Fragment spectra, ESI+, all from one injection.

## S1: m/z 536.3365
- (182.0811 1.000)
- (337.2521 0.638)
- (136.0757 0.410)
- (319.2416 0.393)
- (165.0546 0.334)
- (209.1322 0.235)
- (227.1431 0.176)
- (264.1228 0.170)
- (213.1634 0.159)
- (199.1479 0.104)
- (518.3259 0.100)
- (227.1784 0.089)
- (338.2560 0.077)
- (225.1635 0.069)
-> [M+H-2H2O]+, C33H49NO7, O=C(CCC(C)C1CCC2C3C(O)CC4CC(O)CCC4(C)C3CC(O)C12C)NC(Cc1ccc(O)cc1)C(=O)O, Tyr-CA [level 2]. Elutes at 5.2 min.
Annotated peaks: m/z 518.3259 C33H44NO4+ (loss of H2O) | m/z 337.2521 C24H33O+ | m/z 319.2416 C24H31+ | m/z 264.1228 C14H18NO4+ (*C(C)CCC(=O)NC(Cc1ccc(O)cc1)C(=O)O) | m/z 227.1784 C17H23+ | m/z 227.1431 C16H19O+ | m/z 225.1635 C17H21+ | m/z 213.1634 C16H21+ | m/z 209.1322 C16H17+ | m/z 199.1479 C15H19+ | m/z 182.0811 C9H12NO3+ (*NC(Cc1ccc(O)cc1)C(=O)O) | m/z 165.0546 C9H9O3+ (*C(Cc1ccc(O)cc1)C(=O)O) | m/z 136.0757 C8H10NO+ tyrosine immonium

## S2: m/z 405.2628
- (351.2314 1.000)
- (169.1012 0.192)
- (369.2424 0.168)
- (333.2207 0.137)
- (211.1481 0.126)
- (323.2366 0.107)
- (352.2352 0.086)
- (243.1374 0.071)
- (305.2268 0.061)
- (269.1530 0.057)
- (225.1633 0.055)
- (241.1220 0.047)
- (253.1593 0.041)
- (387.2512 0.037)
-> Ion C24H37O5+, likely [M+H]+ of C24H36O5; structure open. Likely class: Steroids and steroid derivatives. Elutes at 4.8 min.
Annotated peaks: m/z 369.2424 C24H33O3+ (loss of 2 H2O) | m/z 351.2314 C24H31O2+ (loss of 3 H2O) | m/z 333.2207 C24H29O+ (loss of H8O4) | m/z 323.2366 C23H31O+ (loss of CH6O4) | m/z 305.2268 C23H29+ | m/z 243.1374 C16H19O2+ | m/z 225.1633 C17H21+ | m/z 211.1481 C16H19+ | m/z 169.1012 C13H13+
Candidates for C24H36O5 [M+H]+, with the chance of each: 7beta-hydroxy-3,12-dioxo-5beta-cholan-24-oate, CC(CCC(=O)O)C1CCC2C3C(O)CC4CC(=O)CCC4(C)C3CC(=O)C12C (0.08) | CC(CCC(=O)O)C1CC(=O)C2=C3CCC4CC(O)CCC4(C)C3CC(O)C21C (0.08) | something else (0.84)

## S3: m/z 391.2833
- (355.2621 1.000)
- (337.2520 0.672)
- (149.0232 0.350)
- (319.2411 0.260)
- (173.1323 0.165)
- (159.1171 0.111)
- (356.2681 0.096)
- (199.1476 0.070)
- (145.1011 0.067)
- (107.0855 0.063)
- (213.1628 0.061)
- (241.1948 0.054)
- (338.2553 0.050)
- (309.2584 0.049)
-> Composition C24H39O4+; not identified further. Likely class: Steroids and steroid derivatives. Elutes at 4.8 min.
Annotated peaks: m/z 355.2621 C24H35O2+ (loss of 2 H2O) | m/z 337.2520 C24H33O+ (loss of 3 H2O) | m/z 319.2411 C24H31+ (loss of H8O4) | m/z 309.2584 C23H33+ (loss of CH6O4) | m/z 241.1948 C18H25+ | m/z 213.1628 C16H21+ | m/z 199.1476 C15H19+ | m/z 173.1323 C13H17+ | m/z 159.1171 C12H15+ | m/z 149.0232 C8H5O3+ | m/z 145.1011 C11H13+ | m/z 107.0855 C8H11+

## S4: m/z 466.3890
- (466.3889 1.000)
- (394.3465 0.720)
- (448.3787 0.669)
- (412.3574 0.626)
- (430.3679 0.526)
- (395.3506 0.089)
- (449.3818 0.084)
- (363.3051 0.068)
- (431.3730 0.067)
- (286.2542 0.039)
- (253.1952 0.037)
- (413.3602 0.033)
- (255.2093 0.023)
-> Ion C28H52NO4+, likely [M+H]+ of C28H51NO4; structure open. Likely class: Steroids and steroid derivatives. Elutes at 4.7 min.
Annotated peaks: m/z 466.3889 precursor | m/z 448.3787 C28H50NO3+ (loss of H2O) | m/z 430.3679 C28H48NO2+ (loss of 2 H2O) | m/z 412.3574 C28H46NO+ (loss of 3 H2O) | m/z 394.3465 C28H44N+ (loss of H8O4) | m/z 363.3051 C27H39+ | m/z 253.1952 C19H25+

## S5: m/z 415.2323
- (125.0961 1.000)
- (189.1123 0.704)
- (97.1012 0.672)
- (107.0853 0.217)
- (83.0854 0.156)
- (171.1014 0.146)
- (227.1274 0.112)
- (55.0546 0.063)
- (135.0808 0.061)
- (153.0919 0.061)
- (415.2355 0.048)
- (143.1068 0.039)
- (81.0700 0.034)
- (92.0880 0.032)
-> Composition C21H35O8+; not identified further. Elutes at 5.0 min.
Annotated peaks: m/z 415.2355 precursor | m/z 227.1274 C12H19O4+ | m/z 189.1123 C9H17O4+ | m/z 171.1014 C9H15O3+ | m/z 153.0919 C9H13O2+ | m/z 135.0808 C9H11O+ | m/z 125.0961 C8H13O+ | m/z 107.0853 C8H11+ | m/z 97.1012 C7H13+ | m/z 83.0854 C6H11+ | m/z 55.0546 C4H7+

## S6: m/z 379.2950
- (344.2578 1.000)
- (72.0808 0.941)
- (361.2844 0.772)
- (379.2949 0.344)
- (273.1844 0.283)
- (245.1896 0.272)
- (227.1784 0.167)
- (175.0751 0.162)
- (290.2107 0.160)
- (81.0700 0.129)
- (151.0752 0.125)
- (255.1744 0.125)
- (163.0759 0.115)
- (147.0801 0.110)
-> Ion C22H39N2O3+, likely [M+H]+ of C22H38N2O3; structure open. Elutes at 4.9 min.
Annotated peaks: m/z 379.2949 precursor | m/z 361.2844 C22H37N2O2+ (loss of H2O) | m/z 344.2578 C22H34NO2+ (loss of H2O + NH3) | m/z 290.2107 C18H28NO2+ (loss of C4H11NO) | m/z 245.1896 C17H25O+ | m/z 175.0751 C11H11O2+ | m/z 163.0759 C10H11O2+ | m/z 151.0752 C9H11O2+ | m/z 147.0801 C10H11O+ | m/z 81.0700 C6H9+ | m/z 72.0808 C4H10N+

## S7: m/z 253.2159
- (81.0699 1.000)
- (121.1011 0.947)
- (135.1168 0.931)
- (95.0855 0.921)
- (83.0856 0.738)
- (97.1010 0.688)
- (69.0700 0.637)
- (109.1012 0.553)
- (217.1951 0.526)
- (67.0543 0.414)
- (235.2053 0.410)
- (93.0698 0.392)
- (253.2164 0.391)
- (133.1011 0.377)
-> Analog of FA 18:2;O; mass difference -44.0262, -C2H4O. (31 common, 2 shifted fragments) So [M+H]+ of C16H28O2. Treat the relationship as a lead only. Elutes at 5.1 min.
Annotated peaks: m/z 253.2164 precursor | m/z 235.2053 C16H27O+ (loss of H2O) | m/z 217.1951 C16H25+ (loss of 2 H2O) | m/z 135.1168 C10H15+ | m/z 133.1011 C10H13+ | m/z 121.1011 C9H13+ | m/z 109.1012 C8H13+ | m/z 97.1010 C7H13+ | m/z 95.0855 C7H11+ | m/z 93.0698 C7H9+ | m/z 83.0856 C6H11+ | m/z 81.0699 C6H9+ | m/z 69.0700 C5H9+ | m/z 67.0543 C5H7+

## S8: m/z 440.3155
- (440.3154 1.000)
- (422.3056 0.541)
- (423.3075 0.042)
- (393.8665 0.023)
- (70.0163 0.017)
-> Composition C28H42NO3+; not identified further. Elutes at 5.2 min.
Annotated peaks: m/z 440.3154 precursor | m/z 422.3056 C28H40NO2+ (loss of H2O)

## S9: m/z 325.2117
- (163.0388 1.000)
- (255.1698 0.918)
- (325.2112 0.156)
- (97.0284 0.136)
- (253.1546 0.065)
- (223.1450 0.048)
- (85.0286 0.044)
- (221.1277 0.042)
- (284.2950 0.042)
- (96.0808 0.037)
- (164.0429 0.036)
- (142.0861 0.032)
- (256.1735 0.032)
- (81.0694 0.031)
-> Composition C17H29N2O4+; not identified further. Another ion of the same compound would help confirm this. Elutes at 4.8 min.
Annotated peaks: m/z 325.2112 precursor | m/z 255.1698 C13H23N2O3+ (loss of C4H6O) | m/z 253.1546 C13H21N2O3+ (loss of C4H8O) | m/z 223.1450 C12H19N2O2+ | m/z 221.1277 C12H17N2O2+ | m/z 163.0388 C9H7O3+ | m/z 97.0284 C5H5O2+ | m/z 85.0286 C4H5O2+

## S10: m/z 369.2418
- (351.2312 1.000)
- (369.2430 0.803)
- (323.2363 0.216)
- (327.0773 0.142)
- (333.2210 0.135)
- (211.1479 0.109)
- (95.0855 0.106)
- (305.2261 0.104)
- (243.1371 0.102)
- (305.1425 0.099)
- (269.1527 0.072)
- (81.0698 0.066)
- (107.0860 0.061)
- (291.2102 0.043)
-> Composition C24H33O3+; not identified further. Likely class: Steroids and steroid derivatives. Elutes at 4.8 min.
Annotated peaks: m/z 369.2430 precursor | m/z 351.2312 C24H31O2+ (loss of H2O) | m/z 333.2210 C24H29O+ (loss of 2 H2O) | m/z 323.2363 C23H31O+ (loss of CH2O2) | m/z 305.2261 C23H29+ (loss of CH2O2 + H2O) | m/z 291.2102 C22H27+ (loss of C2H6O3) | m/z 269.1527 C18H21O2+ | m/z 243.1371 C16H19O2+ | m/z 211.1479 C16H19+ | m/z 107.0860 C8H11+ | m/z 95.0855 C7H11+ | m/z 81.0698 C6H9+

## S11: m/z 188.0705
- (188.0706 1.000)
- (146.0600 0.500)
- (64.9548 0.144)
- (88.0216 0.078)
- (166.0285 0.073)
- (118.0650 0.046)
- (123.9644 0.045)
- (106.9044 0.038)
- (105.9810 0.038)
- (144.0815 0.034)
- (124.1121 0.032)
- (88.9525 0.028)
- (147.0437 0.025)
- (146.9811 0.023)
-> Composition C11H10NO2+; not identified further. Elutes at 4.8 min.
Annotated peaks: m/z 188.0706 precursor | m/z 147.0437 C9H7O2+ (loss of C2H3N) | m/z 146.0600 C9H8NO+ (loss of C2H2O) | m/z 144.0815 C10H10N+ (loss of CO2) | m/z 118.0650 C8H8N+ (loss of C3H2O2)

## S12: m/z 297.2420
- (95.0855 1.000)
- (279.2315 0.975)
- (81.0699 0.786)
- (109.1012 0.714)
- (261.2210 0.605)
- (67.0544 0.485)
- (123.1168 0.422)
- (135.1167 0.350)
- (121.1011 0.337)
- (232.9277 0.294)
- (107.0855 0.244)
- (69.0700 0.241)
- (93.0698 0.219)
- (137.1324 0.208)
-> Composition C18H33O3+; not identified further. Elutes at 4.8 min.
Annotated peaks: m/z 279.2315 C18H31O2+ (loss of H2O) | m/z 261.2210 C18H29O+ (loss of 2 H2O) | m/z 137.1324 C10H17+ | m/z 135.1167 C10H15+ | m/z 123.1168 C9H15+ | m/z 121.1011 C9H13+ | m/z 109.1012 C8H13+ | m/z 107.0855 C8H11+ | m/z 95.0855 C7H11+ | m/z 93.0698 C7H9+ | m/z 81.0699 C6H9+ | m/z 69.0700 C5H9+ | m/z 67.0544 C5H7+

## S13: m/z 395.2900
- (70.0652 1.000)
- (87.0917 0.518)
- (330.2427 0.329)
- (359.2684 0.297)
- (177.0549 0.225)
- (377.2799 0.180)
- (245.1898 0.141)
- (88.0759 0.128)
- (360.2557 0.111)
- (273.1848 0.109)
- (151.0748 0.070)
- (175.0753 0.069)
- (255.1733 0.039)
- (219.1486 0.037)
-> Ion C22H39N2O4+, likely [M+H]+ of C22H38N2O4; structure open. Elutes at 4.8 min.
Annotated peaks: m/z 377.2799 C22H37N2O3+ (loss of H2O) | m/z 359.2684 C22H35N2O2+ (loss of 2 H2O) | m/z 330.2427 C21H32NO2+ (loss of CH7NO2) | m/z 245.1898 C17H25O+ | m/z 177.0549 C10H9O3+ | m/z 175.0753 C11H11O2+ | m/z 151.0748 C9H11O2+ | m/z 88.0759 C4H10NO+ | m/z 87.0917 C4H11N2+ | m/z 70.0652 C4H8N+

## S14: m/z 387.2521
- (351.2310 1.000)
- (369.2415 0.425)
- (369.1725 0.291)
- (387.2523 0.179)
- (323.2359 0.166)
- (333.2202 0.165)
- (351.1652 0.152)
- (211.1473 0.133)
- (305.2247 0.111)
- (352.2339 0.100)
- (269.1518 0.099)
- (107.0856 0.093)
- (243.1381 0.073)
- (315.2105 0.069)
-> Ion C24H35O4+, likely [M+H]+ of C24H34O4; structure open. Likely class: Steroids and steroid derivatives. Elutes at 4.8 min.
Annotated peaks: m/z 387.2523 precursor | m/z 369.2415 C24H33O3+ (loss of H2O) | m/z 351.2310 C24H31O2+ (loss of 2 H2O) | m/z 333.2202 C24H29O+ (loss of 3 H2O) | m/z 323.2359 C23H31O+ (loss of CH2O2 + H2O) | m/z 315.2105 C24H27+ (loss of H8O4) | m/z 243.1381 C16H19O2+ | m/z 211.1473 C16H19+ | m/z 107.0856 C8H11+
Candidates for C24H34O4 [M+H]+, with the chance of each: 12alpha-hydroxy-3-oxochola-4,6-dien-24-oate, CC(CCC(=O)O)C1CCC2C3C=CC4=CC(=O)CCC4(C)C3CC(O)C12C (0.11) | something else (0.89)

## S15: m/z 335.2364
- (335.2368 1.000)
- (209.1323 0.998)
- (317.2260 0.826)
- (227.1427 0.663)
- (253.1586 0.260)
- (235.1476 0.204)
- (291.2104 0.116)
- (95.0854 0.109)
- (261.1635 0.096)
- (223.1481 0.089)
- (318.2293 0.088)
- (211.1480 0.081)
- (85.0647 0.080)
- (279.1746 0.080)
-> Ion formula probably C24H31O+. Possibly formed in the source. Elutes at 5.2 min.
Annotated peaks: m/z 335.2368 precursor | m/z 317.2260 C24H29+ (loss of H2O) | m/z 291.2104 C22H27+ (loss of C2H4O) | m/z 279.1746 C20H23O+ (loss of C4H8) | m/z 261.1635 C20H21+ (loss of C4H10O) | m/z 253.1586 C18H21O+ (loss of C6H10) | m/z 235.1476 C18H19+ | m/z 227.1427 C16H19O+ | m/z 223.1481 C17H19+ | m/z 211.1480 C16H19+ | m/z 209.1323 C16H17+ | m/z 95.0854 C7H11+ | m/z 85.0647 C5H9O+

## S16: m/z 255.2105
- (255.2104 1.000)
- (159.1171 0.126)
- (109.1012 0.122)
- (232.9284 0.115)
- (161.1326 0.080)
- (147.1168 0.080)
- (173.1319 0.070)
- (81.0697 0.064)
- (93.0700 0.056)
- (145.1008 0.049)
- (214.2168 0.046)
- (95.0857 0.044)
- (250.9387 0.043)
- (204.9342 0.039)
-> Composition C19H27+; not identified further. Elutes at 5.0 min.
Annotated peaks: m/z 255.2104 precursor | m/z 173.1319 C13H17+ (loss of C6H10) | m/z 161.1326 C12H17+ (loss of C7H10) | m/z 159.1171 C12H15+ (loss of C7H12) | m/z 147.1168 C11H15+ | m/z 145.1008 C11H13+ | m/z 109.1012 C8H13+ | m/z 95.0857 C7H11+ | m/z 93.0700 C7H9+ | m/z 81.0697 C6H9+

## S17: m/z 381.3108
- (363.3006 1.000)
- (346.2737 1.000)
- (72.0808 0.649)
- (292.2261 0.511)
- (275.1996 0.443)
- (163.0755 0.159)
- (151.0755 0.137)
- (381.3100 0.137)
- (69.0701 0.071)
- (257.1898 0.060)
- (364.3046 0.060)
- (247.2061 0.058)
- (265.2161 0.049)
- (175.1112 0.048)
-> Ion C22H41N2O3+, likely [M+H]+ of C22H40N2O3; structure open. Elutes at 5.2 min.
Annotated peaks: m/z 381.3100 precursor | m/z 363.3006 C22H39N2O2+ (loss of H2O) | m/z 346.2737 C22H36NO2+ (loss of H2O + NH3) | m/z 292.2261 C18H30NO2+ (loss of C4H11NO) | m/z 265.2161 C17H29O2+ | m/z 247.2061 C17H27O+ | m/z 175.1112 C12H15O+ | m/z 163.0755 C10H11O2+ | m/z 151.0755 C9H11O2+ | m/z 72.0808 C4H10N+ | m/z 69.0701 C5H9+

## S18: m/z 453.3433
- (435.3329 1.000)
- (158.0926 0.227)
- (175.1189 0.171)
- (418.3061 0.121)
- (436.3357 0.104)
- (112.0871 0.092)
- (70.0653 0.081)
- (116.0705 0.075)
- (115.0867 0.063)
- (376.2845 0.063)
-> Ion C24H45N4O4+, likely [M+H]+ of C24H44N4O4; structure open. Elutes at 5.1 min.
Annotated peaks: m/z 435.3329 C24H43N4O3+ (loss of H2O) | m/z 418.3061 C24H40N3O3+ (loss of H2O + NH3) | m/z 376.2845 C23H38NO3+ (loss of CH7N3O) | m/z 175.1189 C6H15N4O2+ | m/z 158.0926 C6H12N3O2+ | m/z 116.0705 C5H10NO2+ | m/z 115.0867 C5H11N2O+ | m/z 112.0871 C5H10N3+ | m/z 70.0653 C4H8N+

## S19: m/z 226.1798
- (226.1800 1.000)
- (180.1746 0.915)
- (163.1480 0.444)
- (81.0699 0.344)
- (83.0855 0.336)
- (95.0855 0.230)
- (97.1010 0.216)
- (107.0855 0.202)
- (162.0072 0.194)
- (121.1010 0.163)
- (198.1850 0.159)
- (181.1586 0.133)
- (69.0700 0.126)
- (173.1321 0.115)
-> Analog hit: FA 13:1;O2 | [M+H-H2O]+ | delta -0.9840 | +HN -O. (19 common, 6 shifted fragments) That gives C13H24NO2+. The formula is firmer than the structure. Elutes at 4.8 min.
Annotated peaks: m/z 226.1800 precursor | m/z 181.1586 C12H21O+ (loss of CH3NO) | m/z 180.1746 C12H22N+ (loss of CH2O2) | m/z 163.1480 C12H19+ (loss of CH5NO2) | m/z 121.1010 C9H13+ | m/z 107.0855 C8H11+ | m/z 97.1010 C7H13+ | m/z 95.0855 C7H11+ | m/z 83.0855 C6H11+ | m/z 81.0699 C6H9+ | m/z 69.0700 C5H9+

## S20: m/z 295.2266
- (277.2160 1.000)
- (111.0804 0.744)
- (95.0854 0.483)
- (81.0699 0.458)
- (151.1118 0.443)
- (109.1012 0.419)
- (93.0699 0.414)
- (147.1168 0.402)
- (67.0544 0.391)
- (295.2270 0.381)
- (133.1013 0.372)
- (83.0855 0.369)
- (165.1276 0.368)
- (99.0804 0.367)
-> Composition C18H31O3+; not identified further. Elutes at 4.9 min.
Annotated peaks: m/z 295.2270 precursor | m/z 277.2160 C18H29O2+ (loss of H2O) | m/z 165.1276 C11H17O+ | m/z 151.1118 C10H15O+ | m/z 147.1168 C11H15+ | m/z 133.1013 C10H13+ | m/z 111.0804 C7H11O+ | m/z 109.1012 C8H13+ | m/z 99.0804 C6H11O+ | m/z 95.0854 C7H11+ | m/z 93.0699 C7H9+ | m/z 83.0855 C6H11+ | m/z 81.0699 C6H9+ | m/z 67.0544 C5H7+

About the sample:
Organism listed for the study: Mammalia
Mass spectrometer: Q Exactive
Preparation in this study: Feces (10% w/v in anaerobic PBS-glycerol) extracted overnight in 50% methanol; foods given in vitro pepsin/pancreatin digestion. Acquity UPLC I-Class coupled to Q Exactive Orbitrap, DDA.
Material: in vitro digested food
Extract: 50% methanol
Method: LC-MS/MS, Q Exactive, DDA
Project: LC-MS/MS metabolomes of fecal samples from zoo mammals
Keywords: Feces
MassIVE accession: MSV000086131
